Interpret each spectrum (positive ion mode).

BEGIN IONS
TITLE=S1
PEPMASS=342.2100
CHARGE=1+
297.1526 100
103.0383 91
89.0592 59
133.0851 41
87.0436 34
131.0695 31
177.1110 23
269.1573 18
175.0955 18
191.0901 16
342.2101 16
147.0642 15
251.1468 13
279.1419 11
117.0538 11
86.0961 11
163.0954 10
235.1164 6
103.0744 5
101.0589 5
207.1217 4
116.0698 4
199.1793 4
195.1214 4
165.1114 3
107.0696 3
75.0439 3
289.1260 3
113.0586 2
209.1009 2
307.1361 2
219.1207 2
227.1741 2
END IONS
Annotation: Ion formula C14H32NO8+; adduct and structure open. Elutes at 2.8 min.
Peak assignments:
- m/z 87.0436 C4H7O2+
- m/z 89.0592 C4H9O2+
- m/z 101.0589 C5H9O2+
- m/z 103.0383 C4H7O3+
- m/z 103.0744 C5H11O2+
- m/z 117.0538 C5H9O3+
- m/z 131.0695 C6H11O3+
- m/z 133.0851 C6H13O3+
- m/z 147.0642 C6H11O4+ (loss of C8H21NO4)
- m/z 163.0954 C7H15O4+ (loss of C7H17NO4)
- m/z 175.0955 C8H15O4+ (loss of C6H17NO4)
- m/z 177.1110 C8H17O4+ (loss of C6H15NO4)
- m/z 207.1217 C9H19O5+ (loss of C5H13NO3)
- m/z 251.1468 C11H23O6+ (loss of C3H9NO2)
- m/z 269.1573 C11H25O7+ (loss of C3H7NO)
- m/z 279.1419 C12H23O7+ (loss of C2H9NO)
- m/z 297.1526 C12H25O8+ (loss of C2H7N)
- m/z 342.2101 precursor

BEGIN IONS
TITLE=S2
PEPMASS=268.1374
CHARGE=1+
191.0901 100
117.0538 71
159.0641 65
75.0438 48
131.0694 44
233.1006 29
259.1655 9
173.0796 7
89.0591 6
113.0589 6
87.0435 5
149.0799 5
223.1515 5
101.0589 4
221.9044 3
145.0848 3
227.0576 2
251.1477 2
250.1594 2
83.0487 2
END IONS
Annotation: Ion C10H22NO7+, likely [M+NH4]+ of C10H18O7; structure open. Elutes at 2.9 min.
Peak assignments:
- m/z 75.0438 C3H7O2+ (loss of C7H15NO5)
- m/z 87.0435 C4H7O2+ (loss of C6H15NO5)
- m/z 89.0591 C4H9O2+ (loss of C6H13NO5)
- m/z 113.0589 C6H9O2+ (loss of C4H13NO5)
- m/z 117.0538 C5H9O3+ (loss of C5H13NO4)
- m/z 131.0694 C6H11O3+ (loss of C4H11NO4)
- m/z 149.0799 C6H13O4+ (loss of C4H9NO3)
- m/z 159.0641 C7H11O4+ (loss of C3H11NO3)
- m/z 173.0796 C8H13O4+ (loss of C2H9NO3)
- m/z 191.0901 C8H15O5+ (loss of C2H7NO2)
- m/z 233.1006 C10H17O6+ (loss of H2O + NH3)
Possible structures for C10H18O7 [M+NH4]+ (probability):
- CC(=O)OCC(CO)OC(CO)COC(C)=O: 16%
- [2-acetyloxy-3-(2,3-dihydroxypropoxy)propyl] acetate, CC(=O)OCC(COCC(O)CO)OC(C)=O: 9%
- [3-(3-acetyloxy-2-hydroxypropoxy)-2-hydroxypropyl] acetate, CC(=O)OCC(O)COCC(O)COC(C)=O: 5%
- CC(=O)OCC(COC(CO)CO)OC(C)=O (in silico): 4%
- [3-(2-acetyloxy-3-hydroxypropoxy)-2-hydroxypropyl] acetate, CC(=O)OCC(O)COCC(CO)OC(C)=O: 4%
- not listed: 62%

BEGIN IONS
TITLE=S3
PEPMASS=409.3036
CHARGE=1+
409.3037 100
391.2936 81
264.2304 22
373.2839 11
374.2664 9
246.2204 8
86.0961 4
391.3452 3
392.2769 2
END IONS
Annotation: Ion formula C23H41N2O4+; adduct and structure open. Elutes at 2.9 min.
Peak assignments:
- m/z 86.0961 C5H12N+
- m/z 246.2204 C17H28N+ (loss of C6H13NO4)
- m/z 264.2304 C17H30NO+ (loss of C6H11NO3)
- m/z 374.2664 C23H36NO3+ (loss of H2O + NH3)
- m/z 391.2936 C23H39N2O3+ (loss of H2O)
- m/z 409.3037 precursor

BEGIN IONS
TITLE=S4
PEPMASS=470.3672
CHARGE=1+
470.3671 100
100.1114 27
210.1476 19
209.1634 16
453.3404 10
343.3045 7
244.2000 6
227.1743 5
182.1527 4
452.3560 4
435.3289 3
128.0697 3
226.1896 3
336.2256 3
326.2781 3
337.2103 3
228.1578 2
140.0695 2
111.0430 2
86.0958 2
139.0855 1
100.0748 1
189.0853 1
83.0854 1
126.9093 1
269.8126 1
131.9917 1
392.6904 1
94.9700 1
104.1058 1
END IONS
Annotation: Ion C24H48N5O4+, likely [M+H]+ of C24H47N5O4; structure open. Elutes at 2.9 min.
Peak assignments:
- m/z 83.0854 C6H11+
- m/z 86.0958 C5H12N+
- m/z 100.0748 C5H10NO+
- m/z 100.1114 C6H14N+
- m/z 111.0430 C6H7O2+
- m/z 128.0697 C6H10NO2+
- m/z 139.0855 C7H11N2O+
- m/z 140.0695 C7H10NO2+
- m/z 182.1527 C11H20NO+
- m/z 189.0853 C7H13N2O4+
- m/z 209.1634 C12H21N2O+
- m/z 210.1476 C12H20NO2+
- m/z 226.1896 C12H24N3O+
- m/z 227.1743 C12H23N2O2+
- m/z 228.1578 C12H22NO3+
- m/z 244.2000 C12H26N3O2+
- m/z 326.2781 C18H36N3O2+ (loss of C6H12N2O2)
- m/z 343.3045 C18H39N4O2+ (loss of C6H9NO2)
- m/z 435.3289 C24H43N4O3+ (loss of H2O + NH3)
- m/z 452.3560 C24H46N5O3+ (loss of H2O)
- m/z 453.3404 C24H45N4O4+ (loss of NH3)
- m/z 470.3671 precursor

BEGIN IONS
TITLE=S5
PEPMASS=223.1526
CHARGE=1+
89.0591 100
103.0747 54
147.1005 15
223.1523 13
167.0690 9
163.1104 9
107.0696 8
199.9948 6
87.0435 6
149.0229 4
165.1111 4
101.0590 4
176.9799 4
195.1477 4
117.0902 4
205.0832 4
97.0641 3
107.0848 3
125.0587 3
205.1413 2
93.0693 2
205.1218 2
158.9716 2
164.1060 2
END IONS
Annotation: Ion C10H23O5+, likely [M+H]+ of C10H22O5; structure open. Elutes at 3.0 min.
Peak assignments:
- m/z 87.0435 C4H7O2+ (loss of C6H16O3)
- m/z 89.0591 C4H9O2+ (loss of C6H14O3)
- m/z 101.0590 C5H9O2+ (loss of C5H14O3)
- m/z 103.0747 C5H11O2+ (loss of C5H12O3)
- m/z 107.0696 C4H11O3+ (loss of C6H12O2)
- m/z 147.1005 C7H15O3+ (loss of C3H8O2)
- m/z 165.1111 C7H17O4+ (loss of C3H6O)
- m/z 223.1523 precursor
Possible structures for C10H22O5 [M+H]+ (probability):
- CC(O)COC(C)COCCOCCO (in silico): 16%
- 2-[2-[2-(2-hydroxyethoxy)ethoxy]propoxy]propan-1-ol, CC(CO)OCC(C)OCCOCCO: 8%
- CC(CO)OC(C)COCCOCCO (in silico): 3%
- not listed: 73%

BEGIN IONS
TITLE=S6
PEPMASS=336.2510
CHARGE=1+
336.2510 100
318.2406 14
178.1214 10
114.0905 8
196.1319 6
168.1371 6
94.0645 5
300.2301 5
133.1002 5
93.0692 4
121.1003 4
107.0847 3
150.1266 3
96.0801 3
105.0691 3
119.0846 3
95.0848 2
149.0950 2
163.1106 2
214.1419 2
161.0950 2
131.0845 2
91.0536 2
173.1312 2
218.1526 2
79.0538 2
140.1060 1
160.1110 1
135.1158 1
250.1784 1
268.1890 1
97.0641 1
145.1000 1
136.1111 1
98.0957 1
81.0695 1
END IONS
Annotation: Ion formula C20H34NO3+; adduct and structure open. Elutes at 3.0 min.
Peak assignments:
- m/z 79.0538 C6H7+
- m/z 81.0695 C6H9+
- m/z 91.0536 C7H7+
- m/z 93.0692 C7H9+
- m/z 94.0645 C6H8N+
- m/z 95.0848 C7H11+
- m/z 96.0801 C6H10N+
- m/z 97.0641 C6H9O+
- m/z 98.0957 C6H12N+
- m/z 105.0691 C8H9+
- m/z 107.0847 C8H11+
- m/z 114.0905 C6H12NO+
- m/z 119.0846 C9H11+
- m/z 121.1003 C9H13+
- m/z 131.0845 C10H11+
- m/z 133.1002 C10H13+
- m/z 135.1158 C10H15+
- m/z 136.1111 C9H14N+
- m/z 140.1060 C8H14NO+ (loss of C12H20O2)
- m/z 145.1000 C11H13+ (loss of C9H21NO3)
- m/z 149.0950 C10H13O+ (loss of C10H21NO2)
- m/z 150.1266 C10H16N+ (loss of C10H18O3)
- m/z 160.1110 C11H14N+ (loss of C9H20O3)
- m/z 161.0950 C11H13O+ (loss of C9H21NO2)
- m/z 163.1106 C11H15O+ (loss of C9H19NO2)
- m/z 168.1371 C10H18NO+ (loss of C10H16O2)
- m/z 173.1312 C13H17+ (loss of C7H17NO3)
- m/z 178.1214 C11H16NO+ (loss of C9H18O2)
- m/z 196.1319 C11H18NO2+ (loss of C9H16O)
- m/z 214.1419 C11H20NO3+ (loss of C9H14)
- m/z 218.1526 C14H20NO+ (loss of C6H14O2)
- m/z 250.1784 C15H24NO2+ (loss of C5H10O)
- m/z 268.1890 C15H26NO3+ (loss of C5H8)
- m/z 300.2301 C20H30NO+ (loss of 2 H2O)
- m/z 318.2406 C20H32NO2+ (loss of H2O)
- m/z 336.2510 precursor

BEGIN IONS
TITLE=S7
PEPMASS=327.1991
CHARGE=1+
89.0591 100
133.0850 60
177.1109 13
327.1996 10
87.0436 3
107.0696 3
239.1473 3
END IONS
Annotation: Ion formula C14H31O8+; adduct and structure open. Elutes at 3.0 min.
Peak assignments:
- m/z 89.0591 C4H9O2+
- m/z 133.0850 C6H13O3+ (loss of C8H18O5)
- m/z 177.1109 C8H17O4+ (loss of C6H14O4)
- m/z 327.1996 precursor

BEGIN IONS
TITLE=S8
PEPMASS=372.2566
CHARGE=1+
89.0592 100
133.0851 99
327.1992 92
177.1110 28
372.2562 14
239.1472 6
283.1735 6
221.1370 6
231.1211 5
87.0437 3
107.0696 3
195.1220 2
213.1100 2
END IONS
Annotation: Ion C16H38NO8+, likely [M+NH4]+ of C16H34O8; structure open. Elutes at 3.0 min.
Peak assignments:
- m/z 89.0592 C4H9O2+
- m/z 133.0851 C6H13O3+
- m/z 177.1110 C8H17O4+ (loss of C8H21NO4)
- m/z 239.1472 C10H23O6+ (loss of C6H15NO2)
- m/z 283.1735 C12H27O7+ (loss of C4H11NO)
- m/z 327.1992 C14H31O8+ (loss of C2H7N)
- m/z 372.2562 precursor
Possible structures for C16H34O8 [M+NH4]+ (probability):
- CCOCCOCCOCCOCCOCCOCCOCCO: 20%
- not listed: 80%

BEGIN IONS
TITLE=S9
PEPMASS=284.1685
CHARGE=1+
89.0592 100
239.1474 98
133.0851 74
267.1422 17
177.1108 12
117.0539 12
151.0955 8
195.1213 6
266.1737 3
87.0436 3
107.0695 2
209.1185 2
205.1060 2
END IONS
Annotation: Ion C11H26NO7+, likely [M+NH4]+ of C11H22O7; structure open. Elutes at 3.0 min.
Peak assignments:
- m/z 89.0592 C4H9O2+ (loss of C7H17NO5)
- m/z 117.0539 C5H9O3+ (loss of C6H17NO4)
- m/z 133.0851 C6H13O3+ (loss of C5H13NO4)
- m/z 151.0955 C6H15O4+ (loss of C5H11NO3)
- m/z 177.1108 C8H17O4+ (loss of C3H9NO3)
- m/z 195.1213 C8H19O5+ (loss of C3H7NO2)
- m/z 239.1474 C10H23O6+ (loss of CH3NO)
- m/z 267.1422 C11H23O7+ (loss of NH3)
Possible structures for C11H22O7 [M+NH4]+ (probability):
- O=COCCOCCOCCOCCOCCO (in silico): 21%
- not listed: 79%

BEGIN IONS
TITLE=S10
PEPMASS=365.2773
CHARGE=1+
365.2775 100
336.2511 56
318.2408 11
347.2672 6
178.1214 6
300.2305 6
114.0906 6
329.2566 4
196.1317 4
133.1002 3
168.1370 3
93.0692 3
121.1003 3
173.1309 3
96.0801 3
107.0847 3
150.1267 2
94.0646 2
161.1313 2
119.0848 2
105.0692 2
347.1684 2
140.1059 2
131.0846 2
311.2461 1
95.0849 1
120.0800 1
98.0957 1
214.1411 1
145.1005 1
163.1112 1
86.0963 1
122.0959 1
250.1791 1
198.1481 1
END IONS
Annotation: Ion C21H37N2O3+, likely [M+H]+ of C21H36N2O3; structure open. Elutes at 3.1 min.
Peak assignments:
- m/z 93.0692 C7H9+
- m/z 96.0801 C6H10N+
- m/z 107.0847 C8H11+
- m/z 114.0906 C6H12NO+
- m/z 121.1003 C9H13+
- m/z 133.1002 C10H13+
- m/z 150.1267 C10H16N+
- m/z 168.1370 C10H18NO+ (loss of C11H19NO2)
- m/z 173.1309 C13H17+ (loss of C8H20N2O3)
- m/z 178.1214 C11H16NO+ (loss of C10H21NO2)
- m/z 196.1317 C11H18NO2+ (loss of C10H19NO)
- m/z 300.2305 C20H30NO+ (loss of CH7NO2)
- m/z 318.2408 C20H32NO2+ (loss of CH5NO)
- m/z 329.2566 C21H33N2O+ (loss of 2 H2O)
- m/z 336.2511 C20H34NO3+ (loss of CH3N)
- m/z 347.2672 C21H35N2O2+ (loss of H2O)
- m/z 365.2775 precursor

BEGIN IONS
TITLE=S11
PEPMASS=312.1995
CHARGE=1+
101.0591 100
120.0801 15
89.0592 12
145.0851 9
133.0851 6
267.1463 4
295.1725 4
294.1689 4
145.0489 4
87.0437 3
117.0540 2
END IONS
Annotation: Ion C13H30NO7+, likely [M+NH4]+ of C13H26O7; structure open. Elutes at 3.1 min.
Peak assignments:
- m/z 89.0592 C4H9O2+
- m/z 101.0591 C5H9O2+
- m/z 133.0851 C6H13O3+ (loss of C7H17NO4)
- m/z 145.0851 C7H13O3+ (loss of C6H17NO4)
Possible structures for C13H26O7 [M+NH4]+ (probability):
- CC(=O)COCCOCCOCCOCCOCCO: 10%
- OCCOCCOCCOCCOCCOCC1CO1: 9%
- O=CCCOCCOCCOCCOCCOCCO (in silico): 7%
- CCOC(=O)CCOCCOCCOCCOCCO: 6%
- not listed: 68%

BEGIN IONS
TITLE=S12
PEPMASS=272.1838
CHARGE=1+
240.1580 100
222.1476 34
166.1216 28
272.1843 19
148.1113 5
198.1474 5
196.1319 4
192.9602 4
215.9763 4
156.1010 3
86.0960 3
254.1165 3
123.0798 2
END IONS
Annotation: Ion C14H26NO4+, likely [M+H]+ of C14H25NO4; structure open. Elutes at 3.1 min.
Peak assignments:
- m/z 148.1113 C10H14N+ (loss of C4H12O4)
- m/z 166.1216 C10H16NO+ (loss of C4H10O3)
- m/z 198.1474 C11H20NO2+ (loss of C3H6O2)
- m/z 222.1476 C13H20NO2+ (loss of CH6O2)
- m/z 240.1580 C13H22NO3+ (loss of CH4O)
- m/z 272.1843 precursor

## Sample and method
Source given for the study: environmental samples
Mass spectrometer: Q Exactive
Setting: BEAST 2018 mesocosm experiment
Bloom: 2
Material: sea spray aerosol
Time: time point A
Dataset: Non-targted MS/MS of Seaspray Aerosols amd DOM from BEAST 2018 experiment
